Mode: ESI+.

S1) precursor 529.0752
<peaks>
529.0797 ... 128 "C28H17O11+ (precursor)";
511.0589 ... 184;
323.0177 ... 303;
311.0179 ... 282;
295.0593 ... 90 "C17H11O5+";
295.0230 ... 158;
284.0305 ... 85;
245.0439 ... 1000 "C13H9O5+";
203.0335 ... 515 "C11H7O4+";
175.0385 ... 98 "C10H7O3+"
</peaks>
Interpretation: Ion C28H17O11+, likely [M+H]+ of C28H16O11; structure open. It comes off at 275 s.

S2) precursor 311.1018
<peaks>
311.1017 ... 474 "C17H15N2O4+ (precursor)";
294.0945 ... 115;
293.0913 ... 1000 "C17H13N2O3+ (loss of H2O)";
279.0755 ... 30
</peaks>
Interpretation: The ion is C17H15N2O4+. It comes off at 278 s.

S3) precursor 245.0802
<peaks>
245.0803 ... 1000 "C14H13O4+ (precursor)";
227.0697 ... 95 "C14H11O3+ (loss of H2O)";
217.0855 ... 157 "C13H13O3+ (loss of CO)";
203.0696 ... 24 "C12H11O3+ (loss of C2H2O)";
201.0904 ... 15 "C13H13O2+ (loss of CO2)";
199.0749 ... 35 "C13H11O2+ (loss of CH2O2)";
189.0906 ... 111 "C12H13O2+ (loss of C2O2)";
185.0595 ... 13 "C12H9O2+ (loss of C2H4O2)";
175.0750 ... 24 "C11H11O2+ (loss of C3H2O2)";
174.0671 ... 18 "C11H10O2+•"
</peaks>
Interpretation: Ion C14H13O4+, likely [M+H]+ of C14H12O4; structure open. It comes off at 285 s.

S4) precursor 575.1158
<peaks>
557.1059 ... 1000 "C30H21O11+ (loss of H2O)";
539.0957 ... 516 "C30H19O10+ (loss of 2 H2O)";
513.1172 ... 640 "C29H21O9+ (loss of CH2O3)";
511.1012 ... 400 "C29H19O9+ (loss of CH2O2 + H2O)";
495.1064 ... 585 "C29H19O8+ (loss of CH4O4)";
485.1220 ... 700 "C28H21O8+ (loss of C2H2O4)";
467.1116 ... 700 "C28H19O7+";
457.1277 ... 399 "C27H21O7+";
439.1175 ... 421 "C27H19O6+";
203.0700 ... 452 "C12H11O3+"
</peaks>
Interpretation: Ion C30H23O12+, likely [M+H]+ of C30H22O12; structure open. It comes off at 285 s.

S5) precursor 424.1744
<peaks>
424.1742 ... 937 "C24H26NO6+ (precursor)";
406.1639 ... 284 "C24H24NO5+ (loss of H2O)";
383.1817 ... 145;
233.1167 ... 180 "C14H17O3+";
218.0443 ... 260 "C11H8NO4+";
217.1218 ... 220 "C14H17O2+";
190.0495 ... 1000 "C10H8NO3+";
175.0750 ... 346 "C11H11O2+";
172.0389 ... 790 "C10H6NO2+";
120.0442 ... 311 "C7H6NO+"
</peaks>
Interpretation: Ion C24H26NO6+, likely [M+H]+ of C24H25NO6; structure open. It comes off at 285 s.

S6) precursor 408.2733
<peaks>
391.2642 ... 261;
391.2123 ... 266;
363.2158 ... 485 "C21H31O5+ (loss of C2H7N)";
355.1896 ... 318;
345.2073 ... 356;
123.0440 ... 304 "C7H7O2+";
109.1010 ... 382 "C8H13+";
95.0490 ... 248 "C6H7O+";
74.0963 ... 1000;
69.0699 ... 252 "C5H9+"
</peaks>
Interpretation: The ion is C23H38NO5+. Class: Prenol lipids. It comes off at 287 s.

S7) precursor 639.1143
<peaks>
621.1058 ... 997 "C25H29BrF3N2O8+ (loss of H2O)";
603.0949 ... 1000 "C25H27BrF3N2O7+ (loss of 2 H2O)";
517.0941 ... 710;
317.0650 ... 982;
303.0305 ... 561;
302.0217 ... 510;
272.0672 ... 494 "C16H9F3N+";
269.0441 ... 602;
247.0413 ... 517;
243.0647 ... 786 "C14H11O4+"
</peaks>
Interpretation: Ion C25H31BrF3N2O9+; neutral C25H30BrF3N2O9, RDBE 10; structure open. It comes off at 290 s.

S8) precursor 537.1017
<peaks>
519.0895 ... 98 "C27H19O11+ (loss of H2O)";
492.0994 ... 153;
491.0961 ... 1000 "C26H19O10+ (loss of CH2O2)";
474.0886 ... 111;
473.0853 ... 851 "C26H17O9+ (loss of CH2O2 + H2O)";
463.1015 ... 59 "C25H19O9+ (loss of C2H2O3)";
445.0913 ... 57 "C25H17O8+ (loss of C2H4O4)";
313.0335 ... 70 "C16H9O7+";
257.0439 ... 138 "C14H9O5+";
207.0648 ... 78 "C11H11O4+"
</peaks>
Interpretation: Ion C27H21O12+, likely [M+H]+ of C27H20O12; structure open. It comes off at 296 s.

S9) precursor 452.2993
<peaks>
434.2223 ... 378;
389.2313 ... 1000 "C23H33O5+ (loss of C2H9NO)";
371.2207 ... 560 "C23H31O4+ (loss of C2H11NO2)";
329.2104 ... 319;
311.1998 ... 490;
283.2050 ... 350;
189.1637 ... 241 "C14H21+";
187.1478 ... 229 "C14H19+";
123.0438 ... 582 "C7H7O2+";
109.1010 ... 228 "C8H13+"
</peaks>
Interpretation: Ion C25H42NO6+, likely [M+NH4]+ of C25H38O6; structure open. Class: Prenol lipids. It comes off at 299 s.

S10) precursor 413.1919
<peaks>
413.1918 ... 1000 "C22H30NaO6+ (precursor)";
377.1917 ... 65;
359.1833 ... 84 "C19H28NaO5+ (loss of C3H2O)";
267.1704 ... 67 "C17H24NaO+";
243.1351 ... 180 "C14H20NaO2+";
214.1071 ... 76;
193.0467 ... 519 "C8H10NaO4+";
145.1009 ... 76 "C11H13+";
109.1010 ... 114 "C8H13+";
95.0853 ... 65 "C7H11+"
</peaks>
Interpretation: Ion C22H30NaO6+, likely [M+Na]+ of C22H30O6; structure open. It comes off at 301 s.

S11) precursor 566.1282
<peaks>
549.1017 ... 520 "C28H21O12+ (loss of NH3)";
532.0944 ... 164;
531.0907 ... 1000 "C28H19O11+ (loss of H2O + NH3)";
505.1116 ... 118 "C27H21O10+ (loss of CH3NO2)";
487.1008 ... 288 "C27H19O9+ (loss of CH5NO3)";
469.0909 ... 138 "C27H17O8+ (loss of CH7NO4)";
443.1123 ... 168 "C26H19O7+";
311.0902 ... 141 "C18H15O5+";
210.0473 ... 98;
209.0440 ... 657 "C10H9O5+"
</peaks>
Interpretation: C28H24NO12+ fits the precursor and fragments; [M+NH4]+ of C28H20O12. Structure not assigned. It comes off at 302 s.

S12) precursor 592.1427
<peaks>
557.1066 ... 868 "C30H21O11+ (loss of H2O + NH3)";
539.0961 ... 593 "C30H19O10+ (loss of 2 H2O + NH3)";
513.1172 ... 533 "C29H21O9+ (loss of CH5NO3)";
305.0112 ... 288;
289.0699 ... 1000 "C15H13O6+";
288.0622 ... 437 "C15H12O6+•";
275.0361 ... 338;
273.0736 ... 230;
272.0670 ... 286 "C15H12O5+•";
219.0646 ... 284 "C12H11O4+"
</peaks>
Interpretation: The ion is C30H26NO12+. It comes off at 302 s.

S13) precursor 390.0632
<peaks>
390.0640 ... 1000 "C18H16NO7S+ (precursor)";
376.0475 ... 564 "C17H14NO7S+ (loss of CH2)";
373.0554 ... 111;
372.0527 ... 897 "C18H14NO6S+ (loss of H2O)";
359.0403 ... 83;
358.0370 ... 642 "C17H12NO6S+ (loss of CH4O)";
350.0546 ... 104;
312.0318 ... 427 "C16H10NO4S+ (loss of C2H6O3)";
284.0369 ... 137 "C15H10NO3S+";
256.0421 ... 103 "C14H10NO2S+"
</peaks>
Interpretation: Ion C18H16NO7S+, likely [M+H]+ of C18H15NO7S; structure open. It comes off at 305 s.

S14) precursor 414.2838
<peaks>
379.2470 ... 1000 "C22H35O5+ (loss of H2O + NH3)";
361.2373 ... 809 "C22H33O4+ (loss of 2 H2O + NH3)";
361.1989 ... 720;
287.1997 ... 613 "C19H27O2+";
267.1700 ... 461;
221.1528 ... 639 "C14H21O2+";
203.1427 ... 529 "C14H19O+";
119.0852 ... 489 "C9H11+";
109.1010 ... 426 "C8H13+";
95.0853 ... 436 "C7H11+"
</peaks>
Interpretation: The ion is C22H40NO6+. It comes off at 305 s.

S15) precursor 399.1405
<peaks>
399.1384 ... 1000 "C20H24NaO7+ (precursor)";
356.1546 ... 8;
355.1508 ... 73 "C19H24NaO5+ (loss of CO2)";
340.1227 ... 27;
339.1194 ... 248 "C18H20NaO5+ (loss of C2H4O2)";
296.1329 ... 9;
295.1298 ... 78 "C17H20NaO3+";
273.0748 ... 10;
245.1510 ... 32;
193.0471 ... 14 "C8H10NaO4+"
</peaks>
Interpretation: Ion C20H24NaO7+, likely [M+Na]+ of C20H24O7; structure open. It comes off at 307 s.

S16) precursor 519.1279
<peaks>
502.1201 ... 141;
501.1172 ... 1000 "C28H21O9+ (loss of H2O)";
483.1065 ... 479 "C28H19O8+ (loss of 2 H2O)";
473.1228 ... 149 "C27H21O8+ (loss of CH2O2)";
455.1120 ... 251 "C27H19O7+ (loss of CH2O2 + H2O)";
427.1179 ... 213 "C26H19O6+ (loss of C2H4O4)";
273.0755 ... 232 "C15H13O5+";
244.0719 ... 203 "C14H12O4+•";
243.0647 ... 667 "C14H11O4+";
215.0699 ... 139 "C13H11O3+"
</peaks>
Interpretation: The ion is C28H23O10+. It comes off at 307 s.

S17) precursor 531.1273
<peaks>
531.1274 ... 625 "C29H23O10+ (precursor)";
514.1204 ... 163;
513.1169 ... 1000 "C29H21O9+ (loss of H2O)";
495.1064 ... 340 "C29H19O8+ (loss of 2 H2O)";
486.1254 ... 164;
485.1219 ... 587 "C28H21O8+ (loss of CH2O2)";
467.1114 ... 427 "C28H19O7+ (loss of CH2O2 + H2O)";
439.1178 ... 187 "C27H19O6+ (loss of C2H4O4)";
245.0440 ... 268 "C13H9O5+";
243.0647 ... 213 "C14H11O4+"
</peaks>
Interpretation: The ion is C29H23O10+. It comes off at 309 s.

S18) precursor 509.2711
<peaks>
509.2708 ... 1000 "C25H42NaO9+ (precursor)";
491.2602 ... 238 "C25H40NaO8+ (loss of H2O)";
459.2343 ... 287;
429.2598 ... 39 "C24H38NaO5+ (loss of CH4O4)";
398.2373 ... 41;
397.2339 ... 333;
325.2131 ... 105 "C20H30NaO2+";
285.1820 ... 92 "C17H26NaO2+";
223.0573 ... 77 "C9H12NaO5+";
197.0417 ... 62 "C7H10NaO5+"
</peaks>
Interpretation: Ion C25H42NaO9+, likely [M+Na]+ of C25H42O9; structure open. It comes off at 316 s.

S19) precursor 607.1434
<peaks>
557.1063 ... 1000 "C30H21O11+ (loss of CH6O2)";
539.0966 ... 335 "C30H19O10+ (loss of CH8O3)";
513.1172 ... 215 "C29H21O9+ (loss of C2H6O4)";
511.1012 ... 230 "C29H19O9+ (loss of C2H8O4)";
289.0699 ... 287 "C15H13O6+";
288.0618 ... 199 "C15H12O6+•";
287.0538 ... 187 "C15H11O6+";
275.0358 ... 176;
271.0593 ... 175 "C15H11O5+";
270.0515 ... 216 "C15H10O5+•"
</peaks>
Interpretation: Ion C31H27O13+, likely [M+H]+ of C31H26O13; structure open. It comes off at 323 s.

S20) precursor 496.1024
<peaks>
496.1021 ... 1000 "C18H16F2N7O8+ (precursor)";
479.1320 ... 60;
478.0920 ... 53 "C18H14F2N7O7+ (loss of H2O)";
467.1133 ... 32;
365.0086 ... 29;
293.0416 ... 116;
282.0756 ... 44;
265.0466 ... 68;
191.0700 ... 77;
178.0837 ... 32
</peaks>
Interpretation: Precursor ion composition C18H16F2N7O8+; no structure assigned. It comes off at 327 s.

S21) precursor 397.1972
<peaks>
397.1992 ... 1000 "C22H30NaO5+ (precursor)";
380.1545 ... 19;
379.1507 ... 131;
323.1607 ... 40 "C19H24NaO3+ (loss of C3H6O2)";
244.1380 ... 17;
243.1351 ... 187 "C14H20NaO2+";
178.0555 ... 12;
177.0519 ... 240 "C8H10NaO3+";
109.1010 ... 15 "C8H13+";
95.0853 ... 18 "C7H11+"
</peaks>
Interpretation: Ion C22H30NaO5+, likely [M+Na]+ of C22H30O5; structure open. It comes off at 330 s.

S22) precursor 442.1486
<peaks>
442.1471 ... 1000 "C23H24NO8+ (precursor)";
425.2671 ... 271;
424.1380 ... 426 "C23H22NO7+ (loss of H2O)";
407.2569 ... 195;
406.1273 ... 328 "C23H20NO6+ (loss of 2 H2O)";
297.0751 ... 225 "C17H13O5+";
275.0546 ... 776 "C14H11O6+";
265.1583 ... 198 "C19H21O+";
138.0911 ... 191 "C8H12NO+";
100.0755 ... 581 "C5H10NO+"
</peaks>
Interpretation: Ion formula probably C23H24NO8+. It comes off at 330 s.

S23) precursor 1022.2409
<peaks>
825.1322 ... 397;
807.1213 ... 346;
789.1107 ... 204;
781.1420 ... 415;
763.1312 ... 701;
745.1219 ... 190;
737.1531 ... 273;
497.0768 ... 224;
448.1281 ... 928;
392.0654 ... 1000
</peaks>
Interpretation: No annotation. It comes off at 335 s.

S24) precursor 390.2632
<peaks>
350.0548 ... 560;
345.2051 ... 1000 "C21H29O4+ (loss of C2H7N)";
329.2872 ... 283;
329.2102 ... 345 "C21H29O3+ (loss of C2H7NO)";
327.1948 ... 378 "C21H27O3+ (loss of C2H9NO)";
149.0231 ... 758 "C8H5O3+";
147.1165 ... 418 "C11H15+";
145.1009 ... 316 "C11H13+";
123.0438 ... 281 "C7H7O2+";
109.1010 ... 757 "C8H13+"
</peaks>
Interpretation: Ion C23H36NO4+, likely [M+NH4]+ of C23H32O4; structure open. It comes off at 341 s.

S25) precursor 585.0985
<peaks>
585.0991 ... 1000 "C29H22NaO12+ (precursor)";
568.1005 ... 47;
567.0883 ... 143 "C29H20NaO11+ (loss of H2O)";
557.1038 ... 67 "C28H22NaO11+ (loss of CO)";
541.1097 ... 82 "C28H22NaO10+ (loss of CO2)";
539.0934 ... 31 "C28H20NaO10+ (loss of CH2O2)";
527.0964 ... 71 "C29H19O10+ (loss of H3NaO2)";
513.1144 ... 60 "C27H22NaO9+ (loss of C2O3)";
280.0333 ... 31 "C14H9NaO5+•";
229.0467 ... 52 "C11H10NaO4+"
</peaks>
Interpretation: Ion C29H22NaO12+, likely [M+Na]+ of C29H22O12; structure open. It comes off at 342 s.

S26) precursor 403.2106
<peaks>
357.2051 ... 409 "C22H29O4+ (loss of CH2O2)";
343.1893 ... 200 "C21H27O4+ (loss of C2H4O2)";
325.1790 ... 413 "C21H25O3+ (loss of C2H6O3)";
297.1841 ... 516 "C20H25O2+";
279.1736 ... 227 "C20H23O+";
269.1896 ... 215 "C19H25O+";
203.1427 ... 184 "C14H19O+";
201.0907 ... 278 "C13H13O2+";
123.0438 ... 1000 "C7H7O2+";
95.0854 ... 251 "C7H11+"
</peaks>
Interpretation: The ion is C23H31O6+. It comes off at 344 s.

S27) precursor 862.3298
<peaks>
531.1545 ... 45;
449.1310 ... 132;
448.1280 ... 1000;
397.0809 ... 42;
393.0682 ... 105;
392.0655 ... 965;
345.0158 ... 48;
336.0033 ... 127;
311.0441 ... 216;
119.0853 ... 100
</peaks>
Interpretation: No confident match or formula. It comes off at 346 s.

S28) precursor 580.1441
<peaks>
545.1070 ... 715 "C29H21O11+ (loss of H2O + NH3)";
528.0994 ... 143;
527.0962 ... 1000 "C29H19O10+ (loss of 2 H2O + NH3)";
509.0849 ... 138 "C29H17O9+ (loss of H9NO3)";
501.1166 ... 186 "C28H21O9+ (loss of CH5NO3)";
499.1014 ... 250 "C28H19O9+ (loss of CH7NO3)";
471.1065 ... 293 "C27H19O8+";
287.0545 ... 561 "C15H11O6+";
259.0597 ... 371 "C14H11O5+";
243.0648 ... 164 "C14H11O4+"
</peaks>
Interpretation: Ion C29H26NO12+, likely [M+NH4]+ of C29H22O12; structure open. It comes off at 348 s.

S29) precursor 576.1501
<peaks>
558.1366 ... 861 "C30H24NO10+ (loss of H2O)";
557.1080 ... 251;
540.1282 ... 464 "C30H22NO9+ (loss of 2 H2O)";
512.1331 ... 359 "C29H22NO8+ (loss of CH2O2 + H2O)";
498.1171 ... 493 "C28H20NO8+ (loss of C2H6O3)";
282.0755 ... 1000 "C16H12NO4+";
271.0591 ... 393 "C15H11O5+";
270.0756 ... 330 "C15H12NO4+";
259.0597 ... 279 "C14H11O5+";
243.0646 ... 273 "C14H11O4+"
</peaks>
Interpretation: Ion C30H26NO11+, likely [M+H]+ of C30H25NO11; structure open. It comes off at 351 s.

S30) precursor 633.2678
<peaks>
615.2565 ... 836 "C36H39O9+ (loss of H2O)";
597.2473 ... 290 "C36H37O8+ (loss of 2 H2O)";
271.0594 ... 669 "C15H11O5+";
201.1634 ... 1000 "C15H21+";
199.1478 ... 277 "C15H19+";
187.1478 ... 338 "C14H19+";
161.1322 ... 567 "C12H17+";
159.1165 ... 548 "C12H15+";
145.1009 ... 487 "C11H13+";
119.0853 ... 340 "C9H11+"
</peaks>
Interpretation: Ion formula probably C36H41O10+. It comes off at 352 s.

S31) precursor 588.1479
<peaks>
588.1486 ... 1000 "C31H26NO11+ (precursor)";
570.1381 ... 723 "C31H24NO10+ (loss of H2O)";
555.1141 ... 649 "C30H21NO10+•";
552.1281 ... 668 "C31H22NO9+ (loss of 2 H2O)";
542.1434 ... 240 "C30H24NO9+ (loss of CH2O2)";
524.1333 ... 256 "C30H22NO8+ (loss of CH2O2 + H2O)";
496.1386 ... 247 "C29H22NO7+ (loss of C2H4O4)";
282.0755 ... 764 "C16H12NO4+";
271.0590 ... 234 "C15H11O5+";
243.0648 ... 409 "C14H11O4+"
</peaks>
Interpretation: Ion C31H26NO11+, likely [M+H]+ of C31H25NO11; structure open. It comes off at 358 s.

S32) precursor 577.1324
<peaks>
559.1221 ... 987 "C30H23O11+ (loss of H2O)";
541.1121 ... 352 "C30H21O10+ (loss of 2 H2O)";
273.0751 ... 597 "C15H13O5+";
272.0668 ... 350 "C15H12O5+•";
271.0593 ... 418 "C15H11O5+";
269.0440 ... 293 "C15H9O5+";
259.0598 ... 279 "C14H11O5+";
243.0647 ... 1000 "C14H11O4+";
231.0647 ... 255 "C13H11O4+";
215.0698 ... 244 "C13H11O3+"
</peaks>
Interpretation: The ion is C30H25O12+. It comes off at 359 s.

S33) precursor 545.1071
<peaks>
545.1066 ... 241 "C29H21O11+ (precursor)";
528.0990 ... 178;
527.0959 ... 1000 "C29H19O10+ (loss of H2O)";
501.1169 ... 60 "C28H21O9+ (loss of CO2)";
499.1011 ... 76 "C28H19O9+ (loss of CH2O2)";
481.0904 ... 44 "C28H17O8+ (loss of CH2O2 + H2O)";
471.1061 ... 76 "C27H19O8+ (loss of C2H2O3)";
453.0958 ... 62 "C27H17O7+ (loss of C2H4O4)";
443.1123 ... 40;
425.1010 ... 68 "C26H17O6+"
</peaks>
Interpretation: The ion is C29H21O11+. It comes off at 360 s.

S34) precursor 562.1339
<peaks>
546.1097 ... 54;
545.1064 ... 332 "C29H21O11+ (loss of NH3)";
528.0996 ... 181;
527.0959 ... 1000 "C29H19O10+ (loss of H2O + NH3)";
501.1173 ... 154 "C28H21O9+ (loss of CH3NO2)";
499.1010 ... 65 "C28H19O9+ (loss of CH5NO2)";
471.1066 ... 60 "C27H19O8+ (loss of C2H5NO3)";
453.0954 ... 44 "C27H17O7+";
425.1011 ... 44 "C26H17O6+";
243.0647 ... 104 "C14H11O4+"
</peaks>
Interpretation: Ion C29H24NO11+, likely [M+NH4]+ of C29H20O11; structure open. It comes off at 360 s.

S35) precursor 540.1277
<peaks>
540.1277 ... 1000 "C30H22NO9+ (precursor)";
526.1107 ... 130 "C29H20NO9+ (loss of CH2)";
525.1042 ... 943 "C29H19NO9+•";
522.1171 ... 888 "C30H20NO8+ (loss of H2O)";
510.1170 ... 307 "C29H20NO8+ (loss of CH2O)";
499.0647 ... 238;
482.1200 ... 222;
481.1143 ... 778 "C28H19NO7+•";
478.1287 ... 143 "C29H20NO6+ (loss of CH2O3)";
450.0944 ... 149 "C24H18O9+•"
</peaks>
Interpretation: Ion C30H22NO9+, likely [M+H]+ of C30H21NO9; structure open. It comes off at 360 s.
Candidates for C30H21NO9 [M+H]+, with the chance of each: 27% Fredericamycin A, CC=CC=Cc1cc2cc3c(c(O)c2c(=O)[nH]1)C1(CC3)C(O)=c2c(=O)c3c(=O)cc(OC)c(=O)c=3c(=O)c2=C1O | 3% CC=CC=Cc1cc2cc3c(c(O)c2c(=O)[nH]1)CC1(C3)C(O)=c2c(=O)c3c(=O)cc(OC)c(=O)c=3c(=O)c2=C1O | 70% none of these

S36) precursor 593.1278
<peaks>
593.1282 ... 469 "C30H25O13+ (precursor)";
289.0700 ... 1000 "C15H13O6+";
271.0594 ... 164 "C15H11O5+";
269.0439 ... 146 "C15H9O5+";
261.0752 ... 114 "C14H13O5+";
245.0441 ... 109 "C13H9O5+";
243.0647 ... 275 "C14H11O4+";
219.0647 ... 502 "C12H11O4+";
213.0542 ... 117 "C13H9O3+";
191.0699 ... 130 "C11H11O3+"
</peaks>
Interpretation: Ion formula probably C30H25O13+. It comes off at 362 s.

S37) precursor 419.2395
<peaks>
419.2394 ... 1000 "C22H36NaO6+ (precursor)";
401.2290 ... 148 "C22H34NaO5+ (loss of H2O)";
388.2165 ... 93;
387.2132 ... 660 "C21H32NaO5+ (loss of CH4O)";
383.2184 ... 199;
369.2030 ... 81;
326.0648 ... 39;
229.1562 ... 36 "C14H22NaO+";
177.0520 ... 40 "C8H10NaO3+";
135.0802 ... 226 "C9H11O+"
</peaks>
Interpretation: Ion C22H36NaO6+, likely [M+Na]+ of C22H36O6; structure open. It comes off at 365 s.

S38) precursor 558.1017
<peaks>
558.1092 ... 174;
541.0721 ... 287;
523.0644 ... 523 "C29H15O10+ (loss of H2O + NH3)";
495.0682 ... 186;
480.0464 ... 217;
283.0594 ... 281 "C16H11O5+";
271.0581 ... 570;
270.0517 ... 897 "C15H10O5+•";
269.1042 ... 476;
243.0647 ... 1000 "C14H11O4+"
</peaks>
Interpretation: Ion C29H20NO11+, likely [M+NH4]+ of C29H16O11; structure open. It comes off at 369 s.

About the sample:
Sample origin: Alternaria
Instrument: Q Exactive
Extract: ethyl acetate
Material: fungal culture extract
Time: 3 weeks
Method: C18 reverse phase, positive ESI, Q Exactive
Title: Chemical and Genetic Fungal Diversity
